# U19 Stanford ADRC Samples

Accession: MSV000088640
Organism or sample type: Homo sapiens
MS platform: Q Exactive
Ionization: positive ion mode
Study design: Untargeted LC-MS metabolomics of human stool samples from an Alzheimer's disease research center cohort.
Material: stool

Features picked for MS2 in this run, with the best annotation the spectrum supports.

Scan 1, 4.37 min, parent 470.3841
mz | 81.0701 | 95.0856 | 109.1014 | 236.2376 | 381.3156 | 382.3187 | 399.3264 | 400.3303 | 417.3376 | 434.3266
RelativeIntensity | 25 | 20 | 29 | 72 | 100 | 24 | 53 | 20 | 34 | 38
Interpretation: Ion formula C27H52NO5+; adduct and structure open. Likely class: Steroids and steroid derivatives. Confidence 1.00.
Peaks:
  81.0701 C6H9+
  95.0856 C7H11+
  109.1014 C8H13+
  236.2376 C16H30N+
  381.3156 C27H41O+ loss of H11NO4
  399.3264 C27H43O2+ loss of H9NO3
  417.3376 C27H45O3+ loss of 2 H2O + NH3

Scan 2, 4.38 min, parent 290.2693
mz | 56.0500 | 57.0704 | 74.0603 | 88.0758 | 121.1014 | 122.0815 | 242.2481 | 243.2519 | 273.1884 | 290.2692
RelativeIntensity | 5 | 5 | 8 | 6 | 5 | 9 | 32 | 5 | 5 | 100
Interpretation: Ion formula C16H36NO3+; adduct and structure open. Likely class: Organonitrogen compounds. Confidence 0.99.
Peaks:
  56.0500 C3H6N+
  57.0704 C4H9+
  74.0603 C3H8NO+
  88.0758 C4H10NO+
  121.1014 C9H13+
  122.0815 C4H12NO3+
  242.2481 C15H32NO+ loss of CH4O2
  290.2692 C16H36NO3+ (precursor)

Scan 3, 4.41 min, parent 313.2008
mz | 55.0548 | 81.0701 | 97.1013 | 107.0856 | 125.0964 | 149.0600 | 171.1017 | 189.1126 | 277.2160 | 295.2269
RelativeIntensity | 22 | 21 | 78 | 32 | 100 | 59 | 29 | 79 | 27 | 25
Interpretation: Ion formula probably C17H29O5+. Confidence 0.88.
Peaks:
  55.0548 C4H7+
  81.0701 C6H9+
  97.1013 C7H13+
  107.0856 C8H11+
  125.0964 C8H13O+
  149.0600 C9H9O2+
  171.1017 C9H15O3+
  189.1126 C9H17O4+

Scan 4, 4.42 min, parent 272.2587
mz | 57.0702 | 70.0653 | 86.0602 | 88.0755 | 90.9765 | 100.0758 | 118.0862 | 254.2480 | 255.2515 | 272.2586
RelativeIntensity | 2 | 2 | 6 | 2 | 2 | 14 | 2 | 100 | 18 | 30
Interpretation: Ion C16H34NO2+, likely [M+H]+ of C16H33NO2; structure open. Confidence 0.81.
Peaks:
  86.0602 C4H8NO+
  100.0758 C5H10NO+
  254.2480 C16H32NO+ loss of H2O
  272.2586 C16H34NO2+ (precursor)
Structure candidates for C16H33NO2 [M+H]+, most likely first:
  0.11 CCCCCCCCCCCCN1CCOC(O)C1 (in silico)
  0.89 something else

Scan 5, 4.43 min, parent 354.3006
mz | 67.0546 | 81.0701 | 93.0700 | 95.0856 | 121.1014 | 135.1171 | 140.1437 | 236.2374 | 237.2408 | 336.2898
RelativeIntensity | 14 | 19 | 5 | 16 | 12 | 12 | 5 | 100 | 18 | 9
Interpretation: Ion C21H40NO3+, likely [M+H]+ of C21H39NO3; structure open. Confidence 0.90.
Peaks:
  67.0546 C5H7+
  81.0701 C6H9+
  93.0700 C7H9+
  95.0856 C7H11+
  121.1014 C9H13+
  135.1171 C10H15+
  140.1437 C9H18N+
  236.2374 C16H30N+
  336.2898 C21H38NO2+ loss of H2O

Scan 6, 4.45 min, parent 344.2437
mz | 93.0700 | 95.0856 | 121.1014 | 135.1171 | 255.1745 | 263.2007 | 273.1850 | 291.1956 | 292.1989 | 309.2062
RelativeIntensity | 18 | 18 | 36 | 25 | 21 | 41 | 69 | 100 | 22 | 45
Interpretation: Ion C18H34NO5+, likely [M+NH4]+ of C18H30O5; structure open. Confidence 0.99.
Peaks:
  93.0700 C7H9+
  95.0856 C7H11+
  121.1014 C9H13+
  135.1171 C10H15+
  255.1745 C18H23O+ loss of H11NO4
  263.2007 C17H27O2+ loss of CH7NO3
  273.1850 C18H25O2+ loss of H9NO3
  291.1956 C18H27O3+ loss of 2 H2O + NH3
  309.2062 C18H29O4+ loss of H2O + NH3

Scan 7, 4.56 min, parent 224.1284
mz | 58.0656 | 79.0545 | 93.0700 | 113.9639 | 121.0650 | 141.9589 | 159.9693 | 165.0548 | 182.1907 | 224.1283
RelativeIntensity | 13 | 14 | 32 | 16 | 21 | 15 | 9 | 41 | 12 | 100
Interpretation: Ion formula C12H18NO3+; adduct and structure open. Confidence 1.00.
Peaks:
  58.0656 C3H8N+
  79.0545 C6H7+
  93.0700 C7H9+
  121.0650 C8H9O+
  165.0548 C9H9O3+ loss of C3H9N
  224.1283 C12H18NO3+ (precursor)

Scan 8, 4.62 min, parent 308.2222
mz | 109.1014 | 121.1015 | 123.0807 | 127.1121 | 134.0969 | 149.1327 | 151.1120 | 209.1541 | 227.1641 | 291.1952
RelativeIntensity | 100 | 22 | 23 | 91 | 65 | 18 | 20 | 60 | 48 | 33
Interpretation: Ion formula C18H30NO3+; adduct and structure open. Confidence 0.99.
Peaks:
  109.1014 C8H13+
  121.1015 C9H13+
  123.0807 C8H11O+
  127.1121 C8H15O+
  134.0969 C9H12N+
  149.1327 C11H17+
  151.1120 C10H15O+
  209.1541 C13H21O2+ loss of C5H9NO
  227.1641 C13H23O3+ loss of C5H7N
  291.1952 C18H27O3+ loss of NH3

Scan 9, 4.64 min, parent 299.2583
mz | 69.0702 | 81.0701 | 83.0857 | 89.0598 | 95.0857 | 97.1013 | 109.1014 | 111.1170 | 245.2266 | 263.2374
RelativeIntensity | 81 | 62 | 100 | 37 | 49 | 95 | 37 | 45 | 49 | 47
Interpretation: Ion formula C18H35O3+; adduct and structure open. Confidence 1.00.
Peaks:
  69.0702 C5H9+
  81.0701 C6H9+
  83.0857 C6H11+
  95.0857 C7H11+
  97.1013 C7H13+
  109.1014 C8H13+
  111.1170 C8H15+
  245.2266 C18H29+ loss of 3 H2O
  263.2374 C18H31O+ loss of 2 H2O

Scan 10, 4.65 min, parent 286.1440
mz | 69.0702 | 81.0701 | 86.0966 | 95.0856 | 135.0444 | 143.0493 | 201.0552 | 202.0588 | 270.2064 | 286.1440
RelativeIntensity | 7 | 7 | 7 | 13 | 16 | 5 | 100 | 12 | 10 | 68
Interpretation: [M+H]+ of C17H19NO3. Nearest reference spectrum Piperine, C(=CC=Cc1ccc2c(c1)OCO2)C(=O)N1CCCCC1; the fit is partial, so an isomer is as likely. Class: Alkaloids and derivatives.
Peaks:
  69.0702 C5H9+
  86.0966 C5H12N+
  135.0444 C8H7O2+
  143.0493 C10H7O+
  201.0552 C12H9O3+ loss of C5H11N
  286.1440 C17H20NO3+ (precursor)

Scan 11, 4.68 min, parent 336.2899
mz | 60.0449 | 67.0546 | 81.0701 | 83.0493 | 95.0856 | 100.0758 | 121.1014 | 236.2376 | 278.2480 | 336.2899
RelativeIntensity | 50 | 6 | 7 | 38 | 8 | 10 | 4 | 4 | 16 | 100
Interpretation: Ion formula C21H38NO2+; adduct and structure open. Confidence 0.99.
Peaks:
  60.0449 C2H6NO+
  67.0546 C5H7+
  81.0701 C6H9+
  83.0493 C5H7O+
  95.0856 C7H11+
  100.0758 C5H10NO+
  121.1014 C9H13+
  236.2376 C16H30N+
  278.2480 C18H32NO+ loss of C3H6O
  336.2899 C21H38NO2+ (precursor)

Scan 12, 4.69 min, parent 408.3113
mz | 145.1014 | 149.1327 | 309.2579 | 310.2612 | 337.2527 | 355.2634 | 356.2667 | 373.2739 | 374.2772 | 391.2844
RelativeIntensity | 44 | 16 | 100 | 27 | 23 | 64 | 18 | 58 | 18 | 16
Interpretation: C24H38O4, [M+NH4]+: 12-Ketolithocholic acid or an isomer (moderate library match). CC(CCC(=O)O)C1CCC2C3CCC4CC(O)CCC4(C)C3CC(=O)C12C. Belongs to Lipids and lipid-like molecules > Steroids and steroid derivatives.
Peaks:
  145.1014 C11H13+
  149.1327 C11H17+
  309.2579 C23H33+ loss of CH9NO4
  337.2527 C24H33O+ loss of H9NO3
  355.2634 C24H35O2+ loss of 2 H2O + NH3
  373.2739 C24H37O3+ loss of H2O + NH3
  391.2844 C24H39O4+ loss of NH3

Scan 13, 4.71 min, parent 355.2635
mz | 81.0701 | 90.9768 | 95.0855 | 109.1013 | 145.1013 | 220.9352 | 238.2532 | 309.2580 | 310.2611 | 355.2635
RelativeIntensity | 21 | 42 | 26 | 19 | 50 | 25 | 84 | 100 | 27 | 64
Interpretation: Ion formula C24H35O2+; adduct and structure open. Possibly formed in the source. Confidence 1.00.
Peaks:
  81.0701 C6H9+
  95.0855 C7H11+
  109.1013 C8H13+
  145.1013 C11H13+
  309.2580 C23H33+ loss of CH2O2
  355.2635 C24H35O2+ (precursor)

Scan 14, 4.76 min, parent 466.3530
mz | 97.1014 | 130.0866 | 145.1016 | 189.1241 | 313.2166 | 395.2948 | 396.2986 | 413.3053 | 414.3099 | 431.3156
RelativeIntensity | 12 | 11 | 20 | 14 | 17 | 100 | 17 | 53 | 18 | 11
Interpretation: Ion formula C27H48NO5+; adduct and structure open. Likely class: Steroids and steroid derivatives. Confidence 1.00.
Peaks:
  97.1014 C7H13+
  145.1016 C11H13+
  395.2948 C27H39O2+ loss of H9NO3
  413.3053 C27H41O3+ loss of 2 H2O + NH3
  431.3156 C27H43O4+ loss of H2O + NH3

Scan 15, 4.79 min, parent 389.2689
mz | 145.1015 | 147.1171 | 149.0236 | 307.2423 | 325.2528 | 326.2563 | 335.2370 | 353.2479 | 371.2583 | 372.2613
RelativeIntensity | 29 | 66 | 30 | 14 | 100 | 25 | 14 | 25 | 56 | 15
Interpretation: Ion formula C24H37O4+; adduct and structure open. Likely class: Steroids and steroid derivatives. Confidence 1.00.
Peaks:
  145.1015 C11H13+
  147.1171 C11H15+
  149.0236 C8H5O3+
  307.2423 C23H31+ loss of CH6O4
  325.2528 C23H33O+ loss of CH2O2 + H2O
  335.2370 C24H31O+ loss of 3 H2O
  353.2479 C24H33O2+ loss of 2 H2O
  371.2583 C24H35O3+ loss of H2O

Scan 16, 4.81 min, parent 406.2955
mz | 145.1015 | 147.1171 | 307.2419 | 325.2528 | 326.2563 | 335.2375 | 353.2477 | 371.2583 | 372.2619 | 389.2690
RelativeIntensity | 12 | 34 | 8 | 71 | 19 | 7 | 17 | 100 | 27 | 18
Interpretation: Ion C24H40NO4+, likely [M+NH4]+ of C24H36O4; structure open. Likely class: Steroids and steroid derivatives. Confidence 0.98.
Peaks:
  145.1015 C11H13+
  147.1171 C11H15+
  307.2419 C23H31+ loss of CH9NO4
  325.2528 C23H33O+ loss of CH7NO3
  335.2375 C24H31O+ loss of H9NO3
  353.2477 C24H33O2+ loss of 2 H2O + NH3
  371.2583 C24H35O3+ loss of H2O + NH3
  389.2690 C24H37O4+ loss of NH3
Structure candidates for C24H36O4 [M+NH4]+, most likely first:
  0.45 3,12-Diketocholanic acid, CC(CCC(=O)O)C1CCC2C3CCC4CC(=O)CCC4(C)C3CC(=O)C12C
  0.07 3,7-Diketocholanic acid, CC(CCC(=O)O)C1CCC2C3C(=O)CC4CC(=O)CCC4(C)C3CCC12C
  0.48 something else

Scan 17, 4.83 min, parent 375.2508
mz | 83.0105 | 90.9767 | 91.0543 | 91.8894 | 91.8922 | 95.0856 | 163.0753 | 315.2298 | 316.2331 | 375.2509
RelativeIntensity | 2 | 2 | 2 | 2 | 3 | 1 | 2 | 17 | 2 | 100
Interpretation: Ion C21H36NaO4+, likely [M+Na]+ of C21H36O4; structure open. Confidence 0.94.
Peaks:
  83.0105 C2H4NaO2+
  91.0543 C7H7+
  95.0856 C7H11+
  163.0753 C10H11O2+
  315.2298 C19H32NaO2+ loss of C2H4O2
  375.2509 C21H36NaO4+ (precursor)

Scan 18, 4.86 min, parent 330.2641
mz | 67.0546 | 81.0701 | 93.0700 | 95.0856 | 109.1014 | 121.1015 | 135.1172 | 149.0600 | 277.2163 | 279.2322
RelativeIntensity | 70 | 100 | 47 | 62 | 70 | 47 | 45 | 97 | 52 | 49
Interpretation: Ion C18H36NO4+, likely [M+NH4]+ of C18H32O4; structure open. Confidence 0.97.
Peaks:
  67.0546 C5H7+
  81.0701 C6H9+
  93.0700 C7H9+
  95.0856 C7H11+
  109.1014 C8H13+
  121.1015 C9H13+
  135.1172 C10H15+
  149.0600 C9H9O2+
  277.2163 C18H29O2+ loss of 2 H2O + NH3

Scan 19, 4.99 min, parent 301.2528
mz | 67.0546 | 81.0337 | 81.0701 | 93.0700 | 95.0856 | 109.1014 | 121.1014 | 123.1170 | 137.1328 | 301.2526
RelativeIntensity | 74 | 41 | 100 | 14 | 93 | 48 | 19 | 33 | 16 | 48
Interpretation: Ion formula C21H33O+; adduct and structure open. Confidence 0.99.
Peaks:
  67.0546 C5H7+
  81.0337 C5H5O+
  81.0701 C6H9+
  93.0700 C7H9+
  95.0856 C7H11+
  109.1014 C8H13+
  121.1014 C9H13+
  123.1170 C9H15+
  137.1328 C10H17+
  301.2526 C21H33O+ (precursor)

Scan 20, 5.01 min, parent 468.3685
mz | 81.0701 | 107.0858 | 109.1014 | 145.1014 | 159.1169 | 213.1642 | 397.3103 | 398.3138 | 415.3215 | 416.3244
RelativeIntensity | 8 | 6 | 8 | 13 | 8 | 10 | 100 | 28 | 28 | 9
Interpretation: Tentative: trihydroxycholestanoic acid (C27H46O5, [M+NH4]+), CC(CCCC(C)C1CCC2C3C(O)CC4CC(O)CCC4(C)C3CC(O)C12C)C(=O)O, or a close isomer. (Lipids and lipid-like molecules / Steroids and steroid derivatives).
Peaks:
  81.0701 C6H9+
  107.0858 C8H11+
  109.1014 C8H13+
  145.1014 C11H13+
  159.1169 C12H15+
  213.1642 C16H21+
  397.3103 C27H41O2+ loss of H9NO3
  415.3215 C27H43O3+ loss of 2 H2O + NH3

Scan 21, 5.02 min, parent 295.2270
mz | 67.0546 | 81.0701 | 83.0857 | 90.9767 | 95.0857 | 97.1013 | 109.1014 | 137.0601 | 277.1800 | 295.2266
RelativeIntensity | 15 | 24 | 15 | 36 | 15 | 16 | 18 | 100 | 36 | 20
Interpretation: Ion formula C18H31O3+; adduct and structure open. Confidence 0.99.
Peaks:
  67.0546 C5H7+
  81.0701 C6H9+
  83.0857 C6H11+
  95.0857 C7H11+
  97.1013 C7H13+
  109.1014 C8H13+
  137.0601 C8H9O2+
  295.2266 C18H31O3+ (precursor)

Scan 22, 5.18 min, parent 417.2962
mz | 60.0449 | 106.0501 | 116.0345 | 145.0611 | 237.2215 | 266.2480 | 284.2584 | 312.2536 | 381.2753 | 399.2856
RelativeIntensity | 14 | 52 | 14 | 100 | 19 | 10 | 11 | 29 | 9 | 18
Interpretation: Ion C21H41N2O6+, likely [M+H]+ of C21H40N2O6; structure open. Likely class: Carboxylic acids and derivatives. Confidence 1.00.
Peaks:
  60.0449 C2H6NO+
  106.0501 C3H8NO3+
  116.0345 C4H6NO3+
  145.0611 C5H9N2O3+
  237.2215 C16H29O+
  266.2480 C17H32NO+
  284.2584 C17H34NO2+
  312.2536 C18H34NO3+
  381.2753 C21H37N2O4+ loss of 2 H2O
  399.2856 C21H39N2O5+ loss of H2O
Structure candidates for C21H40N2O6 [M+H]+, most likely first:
  0.15 CCCCCCCCCCCCCC(O)CC(=O)NCC(=O)NC(CO)C(=O)O (in silico)
  0.06 CC(C)CCCCCCCCCCC(O)CC(=O)NCC(=O)NC(CO)C(=O)O (in silico)
  0.79 something else

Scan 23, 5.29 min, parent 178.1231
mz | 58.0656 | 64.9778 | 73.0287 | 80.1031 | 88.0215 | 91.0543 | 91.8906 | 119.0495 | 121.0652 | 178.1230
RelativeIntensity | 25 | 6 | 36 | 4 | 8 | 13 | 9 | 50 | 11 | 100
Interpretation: Ion formula C11H16NO+; adduct and structure open. Confidence 1.00.
Peaks:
  58.0656 C3H8N+
  91.0543 C7H7+ loss of C4H9NO
  119.0495 C8H7O+ loss of C3H9N
  121.0652 C8H9O+ loss of C3H7N
  178.1230 C11H16NO+ (precursor)
Structure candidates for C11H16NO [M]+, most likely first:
  0.26 trimethyl(phenacyl)azanium, C[N+](C)(C)CC(=O)c1ccccc1
  0.20 (2-formylphenyl)methyl-trimethylazanium, C[N+](C)(C)Cc1ccccc1C=O
  0.13 (3-formylphenyl)methyl-trimethylazanium, C[N+](C)(C)Cc1cccc(C=O)c1
  0.12 [(E)-2-(4-hydroxyphenyl)ethenyl]-trimethylazanium, C[N+](C)(C)C=Cc1ccc(O)cc1
  0.05 (4-formylphenyl)methyl-trimethylazanium, C[N+](C)(C)Cc1ccc(C=O)cc1
  0.24 something else

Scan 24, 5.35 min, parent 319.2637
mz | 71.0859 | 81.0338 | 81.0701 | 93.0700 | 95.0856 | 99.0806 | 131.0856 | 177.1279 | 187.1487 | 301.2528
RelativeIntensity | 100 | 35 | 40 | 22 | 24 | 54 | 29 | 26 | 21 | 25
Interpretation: Ion formula C21H35O2+; adduct and structure open. Confidence 0.99.
Peaks:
  71.0859 C5H11+
  81.0338 C5H5O+
  81.0701 C6H9+
  93.0700 C7H9+
  95.0856 C7H11+
  99.0806 C6H11O+
  131.0856 C10H11+
  177.1279 C12H17O+
  187.1487 C14H19+
  301.2528 C21H33O+ loss of H2O

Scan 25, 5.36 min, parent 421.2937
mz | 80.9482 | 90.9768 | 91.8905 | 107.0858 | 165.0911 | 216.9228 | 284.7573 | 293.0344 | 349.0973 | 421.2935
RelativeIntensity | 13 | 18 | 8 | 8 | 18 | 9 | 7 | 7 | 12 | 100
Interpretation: No confident match or formula.

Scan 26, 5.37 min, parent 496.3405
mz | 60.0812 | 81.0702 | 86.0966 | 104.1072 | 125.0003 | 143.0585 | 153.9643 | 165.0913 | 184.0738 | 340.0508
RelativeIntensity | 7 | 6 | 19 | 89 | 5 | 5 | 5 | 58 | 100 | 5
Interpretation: Fragments are those of a lysophosphatidylcholine. Mass fits LPC 16:0, C24H50NO7P, as [M+H]+. Branching and the place of the chain on the backbone are not determined.
Peaks:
  60.0812 C3H10N+
  81.0702 C6H9+
  86.0966 C5H12N+
  104.1072 C5H14NO+
  125.0003 C2H6O4P+
  165.0913 C10H13O2+
  184.0738 C5H15NO4P+

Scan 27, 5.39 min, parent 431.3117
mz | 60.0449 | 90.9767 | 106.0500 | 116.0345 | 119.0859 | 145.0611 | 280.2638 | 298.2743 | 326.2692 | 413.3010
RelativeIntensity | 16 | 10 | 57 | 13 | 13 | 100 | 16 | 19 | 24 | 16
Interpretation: Ion C22H43N2O6+, likely [M+H]+ of C22H42N2O6; structure open. Likely class: Carboxylic acids and derivatives. Confidence 0.99.
Peaks:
  60.0449 C2H6NO+
  106.0500 C3H8NO3+
  116.0345 C4H6NO3+
  119.0859 C9H11+
  145.0611 C5H9N2O3+
  280.2638 C18H34NO+
  298.2743 C18H36NO2+
  326.2692 C19H36NO3+
  413.3010 C22H41N2O5+ loss of H2O
Structure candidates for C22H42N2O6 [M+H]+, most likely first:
  0.30 N-3-hydroxy-13-methyl-hexadecanoyl glycyl-serine, CC(C)CCCCCCCCCCCC(O)CC(=O)NCC(=O)NC(CO)C(=O)O
  0.03 CCCCCCCCCCCCCCC(O)CC(=O)NCC(=O)NC(CO)C(=O)O (in silico)
  0.03 CCCC(C)CCCCCCCCCC(O)CC(=O)NCC(=O)NC(CO)C(=O)O
  0.64 something else

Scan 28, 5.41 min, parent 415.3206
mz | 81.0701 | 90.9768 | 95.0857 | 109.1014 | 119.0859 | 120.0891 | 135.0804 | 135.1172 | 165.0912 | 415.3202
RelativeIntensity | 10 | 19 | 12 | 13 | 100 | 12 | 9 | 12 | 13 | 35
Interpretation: Ion formula C27H43O3+; adduct and structure open. Confidence 0.95.
Peaks:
  81.0701 C6H9+
  95.0857 C7H11+
  109.1014 C8H13+
  119.0859 C9H11+
  135.0804 C9H11O+
  135.1172 C10H15+
  165.0912 C10H13O2+
  415.3202 C27H43O3+ (precursor)

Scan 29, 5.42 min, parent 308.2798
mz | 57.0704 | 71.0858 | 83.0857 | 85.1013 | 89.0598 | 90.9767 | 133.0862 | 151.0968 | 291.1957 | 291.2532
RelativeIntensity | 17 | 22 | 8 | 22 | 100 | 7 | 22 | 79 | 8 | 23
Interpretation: Ion C16H38NO4+, likely [M+NH4]+ of C16H34O4; structure open. Likely class: Organooxygen compounds. Confidence 0.96.
Peaks:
  57.0704 C4H9+
  71.0858 C5H11+
  83.0857 C6H11+
  85.1013 C6H13+
  151.0968 C6H15O4+
  291.2532 C16H35O4+ loss of NH3
Structure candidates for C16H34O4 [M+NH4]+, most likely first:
  0.49 2-[2-(2-decoxyethoxy)ethoxy]ethanol, CCCCCCCCCCOCCOCCOCCO
  0.14 2-[2-[2-(8-methylnonoxy)ethoxy]ethoxy]ethanol, CC(C)CCCCCCCOCCOCCOCCO
  0.06 2-[2-[2-(3-methylnonoxy)ethoxy]ethoxy]ethanol, CCCCCCC(C)CCOCCOCCOCCO
  0.04 2-[2-[2-(7-methylnonoxy)ethoxy]ethoxy]ethanol, CCC(C)CCCCCCOCCOCCOCCO
  0.27 something else

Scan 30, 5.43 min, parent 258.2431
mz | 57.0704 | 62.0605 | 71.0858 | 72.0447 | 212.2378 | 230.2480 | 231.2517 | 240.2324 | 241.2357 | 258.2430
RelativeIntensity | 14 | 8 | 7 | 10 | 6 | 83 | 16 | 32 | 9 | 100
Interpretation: Ion C15H32NO2+, likely [M+H]+ of C15H31NO2; structure open. Likely class: Carboxylic acids and derivatives. Confidence 0.92.
Peaks:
  57.0704 C4H9+
  62.0605 C2H8NO+
  71.0858 C5H11+
  72.0447 C3H6NO+
  212.2378 C14H30N+ loss of CH2O2
  230.2480 C14H32NO+ loss of CO
  240.2324 C15H30NO+ loss of H2O
  258.2430 C15H32NO2+ (precursor)
Structure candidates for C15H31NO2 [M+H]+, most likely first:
  0.20 CCCCCCCCCCCCN(C=O)CCO (in silico)
  0.80 something else

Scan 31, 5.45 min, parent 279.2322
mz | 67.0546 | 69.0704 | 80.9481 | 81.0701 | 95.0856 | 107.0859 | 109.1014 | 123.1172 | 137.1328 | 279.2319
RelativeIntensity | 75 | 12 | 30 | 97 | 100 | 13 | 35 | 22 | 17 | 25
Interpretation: Ion formula C18H31O2+; adduct and structure open. Likely class: Fatty Acyls. Confidence 1.00.
Peaks:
  67.0546 C5H7+
  69.0704 C5H9+
  81.0701 C6H9+
  95.0856 C7H11+
  107.0859 C8H11+
  109.1014 C8H13+
  123.1172 C9H15+
  137.1328 C10H17+
  279.2319 C18H31O2+ (precursor)

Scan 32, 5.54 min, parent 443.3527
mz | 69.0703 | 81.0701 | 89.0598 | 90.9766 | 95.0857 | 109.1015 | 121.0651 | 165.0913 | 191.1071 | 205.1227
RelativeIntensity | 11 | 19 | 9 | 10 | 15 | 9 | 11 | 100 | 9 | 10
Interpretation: Ion formula C29H47O3+; adduct and structure open. Likely class: Prenol lipids. Confidence 1.00.
Peaks:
  69.0703 C5H9+
  81.0701 C6H9+
  95.0857 C7H11+
  109.1015 C8H13+
  121.0651 C8H9O+
  165.0913 C10H13O2+
  191.1071 C12H15O2+
  205.1227 C13H17O2+
Structure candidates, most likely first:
  0.17 13'-carboxy-alpha-tocopherol, Cc1c(C)c2c(c(C)c1O)CCC(C)(CCCC(C)CCCC(C)CCCC(C)C(=O)O)O2 as [M+H-H2O]+
  0.06 CC(C)=CCCC(C)=CCCC(C)=CCCC(C)(O)CCc1c(C)c(O)c(C)c(C)c1O as [M+H]+
  0.04 CC(C=O)=CCCC(C)CCCC(C)CCCC1(C)CCc2c(C)c(O)c(C)c(C)c2O1 as [M+H]+ (in silico)
  0.73 something else

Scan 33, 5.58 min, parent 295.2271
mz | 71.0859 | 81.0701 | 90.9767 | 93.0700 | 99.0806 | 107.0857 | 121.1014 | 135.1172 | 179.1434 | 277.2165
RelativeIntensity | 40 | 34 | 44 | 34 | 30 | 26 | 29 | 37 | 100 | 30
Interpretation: Ion C18H31O3+, likely [M+H]+ of C18H30O3; structure open. Confidence 0.81.
Peaks:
  71.0859 C5H11+
  81.0701 C6H9+
  93.0700 C7H9+
  99.0806 C6H11O+
  107.0857 C8H11+
  121.1014 C9H13+
  135.1172 C10H15+
  179.1434 C12H19O+
  277.2165 C18H29O2+ loss of H2O

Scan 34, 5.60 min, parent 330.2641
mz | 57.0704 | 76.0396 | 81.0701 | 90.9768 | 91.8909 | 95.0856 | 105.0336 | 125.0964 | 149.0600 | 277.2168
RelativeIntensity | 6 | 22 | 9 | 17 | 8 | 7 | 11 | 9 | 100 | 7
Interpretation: Ion formula C18H36NO4+; adduct and structure open. Confidence 0.99.
Peaks:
  57.0704 C4H9+
  76.0396 C2H6NO2+
  81.0701 C6H9+
  95.0856 C7H11+
  105.0336 C7H5O+
  125.0964 C8H13O+
  149.0600 C9H9O2+
  277.2168 C18H29O2+ loss of 2 H2O + NH3

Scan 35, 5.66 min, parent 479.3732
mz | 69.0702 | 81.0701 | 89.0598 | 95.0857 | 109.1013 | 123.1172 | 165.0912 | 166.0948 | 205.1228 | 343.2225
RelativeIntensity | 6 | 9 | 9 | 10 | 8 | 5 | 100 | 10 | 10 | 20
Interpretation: Ion C29H51O5+, likely [M+H]+ of C29H50O5; structure open. Likely class: Prenol lipids. Confidence 0.97.
Peaks:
  69.0702 C5H9+
  81.0701 C6H9+
  95.0857 C7H11+
  109.1013 C8H13+
  123.1172 C9H15+
  165.0912 C10H13O2+
  205.1228 C13H17O2+
Structure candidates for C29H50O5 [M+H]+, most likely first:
  0.28 Cc1c(C)c2c(c(C)c1O)CCC(C)(CCCC(C)CCCC(C)(O)CCC(O)C(C)(C)O)O2
  0.08 Cc1c(C)c2c(c(C)c1O)CCC(C)(CCCC(CO)CCCC(CO)CCCC(C)CO)O2
  0.07 CCC(O)C(O)CCC(C)(O)CCCC(C)CCCC1(C)CCc2c(C)c(O)c(C)c(C)c2O1
  0.57 something else

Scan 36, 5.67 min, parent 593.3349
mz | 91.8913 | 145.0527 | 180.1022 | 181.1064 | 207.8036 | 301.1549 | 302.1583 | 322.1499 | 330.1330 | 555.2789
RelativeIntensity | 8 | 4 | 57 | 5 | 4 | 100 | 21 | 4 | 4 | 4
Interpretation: Ion C33H45N4O6+, likely [M+H]+ of C33H44N4O6; structure open. Likely class: Tetrapyrroles and derivatives. Confidence 0.98.
Peaks:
  180.1022 C10H14NO2+
  301.1549 C17H21N2O3+
Structure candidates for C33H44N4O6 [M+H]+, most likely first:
  0.45 Urobilinogen, CCC1=C(C)C(Cc2[nH]c(Cc3[nH]c(CC4NC(=O)C(C)=C4CC)c(C)c3CCC(=O)O)c(CCC(=O)O)c2C)NC1=O
  0.55 something else

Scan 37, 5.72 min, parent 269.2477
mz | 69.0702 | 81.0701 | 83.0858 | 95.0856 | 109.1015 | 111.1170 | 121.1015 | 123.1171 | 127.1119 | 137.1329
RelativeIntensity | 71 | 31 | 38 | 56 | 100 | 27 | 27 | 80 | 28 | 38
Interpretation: Ion C17H33O2+, likely [M+H]+ of C17H32O2; structure open. Confidence 0.85.
Peaks:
  69.0702 C5H9+
  81.0701 C6H9+
  83.0858 C6H11+
  95.0856 C7H11+
  109.1015 C8H13+
  111.1170 C8H15+
  121.1015 C9H13+
  123.1171 C9H15+
  127.1119 C8H15O+
  137.1329 C10H17+
Structure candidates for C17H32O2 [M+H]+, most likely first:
  0.16 CC(O)CC1C(C)(O)CCC2C(C)(C)CCCC21C
  0.84 something else

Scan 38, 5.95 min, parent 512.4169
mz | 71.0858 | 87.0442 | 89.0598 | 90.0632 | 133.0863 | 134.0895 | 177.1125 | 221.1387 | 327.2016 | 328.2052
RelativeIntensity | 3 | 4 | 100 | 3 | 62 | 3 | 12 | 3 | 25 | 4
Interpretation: Ion C26H58NO8+, likely [M+NH4]+ of C26H54O8; structure open. Likely class: Organooxygen compounds. Confidence 0.96.
Peaks:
  89.0598 C4H9O2+
  133.0863 C6H13O3+
  177.1125 C8H17O4+
  327.2016 C14H31O8+
Structure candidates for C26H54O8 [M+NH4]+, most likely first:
  0.30 Dodecylheptaglycol, CCCCCCCCCCCCOCCOCCOCCOCCOCCOCCOCCO
  0.05 CCCCCCCCCCC(C)OCCOCCOCCOCCOCCOCCOCCO (in silico)
  0.65 something else
